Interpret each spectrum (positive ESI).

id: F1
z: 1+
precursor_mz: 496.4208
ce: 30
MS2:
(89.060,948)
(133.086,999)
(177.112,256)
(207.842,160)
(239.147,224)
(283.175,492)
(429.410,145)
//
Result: Ion C26H58NO7+, likely [M+NH4]+ of C26H54O7; structure open. Likely class: Organooxygen compounds. Confidence 0.90. Elutes at 23.5 min.
Ranked candidates for C26H54O7 [M+NH4]+: 3,6,9,12,15,18-Hexaoxadotriacontan-1-ol, CCCCCCCCCCCCCCOCCOCCOCCOCCOCCOCCO 0.30; CCCCCCCCCCCCC(C)OCCOCCOCCOCCOCCOCCO (in silico) 0.07; something else 0.63
Annotated peaks: 283.175 C12H27O7+

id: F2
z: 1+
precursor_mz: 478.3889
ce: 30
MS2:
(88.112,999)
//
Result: Composition C29H52NO4+; not identified further. Confidence 0.97. Elutes at 23.5 min.
Annotated peaks: 88.112 C5H14N+

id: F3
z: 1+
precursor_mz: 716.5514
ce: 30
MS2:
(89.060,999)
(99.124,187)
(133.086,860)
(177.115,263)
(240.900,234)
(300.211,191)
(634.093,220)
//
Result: Composition C36H78NO12+; not identified further. Likely class: Organooxygen compounds. Confidence 0.93. Elutes at 23.5 min.
Annotated peaks: 89.060 C4H9O2+; 133.086 C6H13O3+; 177.115 C11H15NO+•

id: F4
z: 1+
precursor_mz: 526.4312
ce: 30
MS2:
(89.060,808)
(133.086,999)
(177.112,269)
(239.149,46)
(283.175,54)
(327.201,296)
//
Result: Ion C27H60NO8+, likely [M+NH4]+ of C27H56O8; structure open. Likely class: Organooxygen compounds. Confidence 0.99. Elutes at 23.5 min.
Ranked candidates for C27H56O8 [M+NH4]+: CCCCCCCCCCCCCOCCOCCOCCOCCOCCOCCOCCO 0.19; CCCCCCCCCCCC(C)OCCOCCOCCOCCOCCOCCOCCO (in silico) 0.10; something else 0.71
Annotated peaks: 239.149 C10H23O6+; 283.175 C12H27O7+; 327.201 C14H31O8+

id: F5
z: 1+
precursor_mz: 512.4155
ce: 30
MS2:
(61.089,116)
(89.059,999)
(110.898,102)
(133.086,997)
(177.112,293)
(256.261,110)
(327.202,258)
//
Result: Ion C26H58NO8+, likely [M+NH4]+ of C26H54O8; structure open. Likely class: Organooxygen compounds. Confidence 0.95. Elutes at 23.5 min.
Ranked candidates for C26H54O8 [M+NH4]+: Dodecylheptaglycol, CCCCCCCCCCCCOCCOCCOCCOCCOCCOCCOCCO 0.30; CCCCCCCCCCC(C)OCCOCCOCCOCCOCCOCCOCCO (in silico) 0.05; something else 0.65
Annotated peaks: 89.059 C4H9O2+; 133.086 C6H13O3+; 177.112 C8H17O4+

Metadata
Organism or sample type: Caenorhabditis elegans
MS platform: Thermo Orbitrap ID-X Tribrid
Method: positive mode lipidomics, C18
Medium: NGM plates with OP50, 51 mM NaCl
Time: day 1 adult
Genotype: osm-8(dr170) mutant
Material: whole worms (day 1 adults)
This injection: sample source: C.Elegans tissue
Title: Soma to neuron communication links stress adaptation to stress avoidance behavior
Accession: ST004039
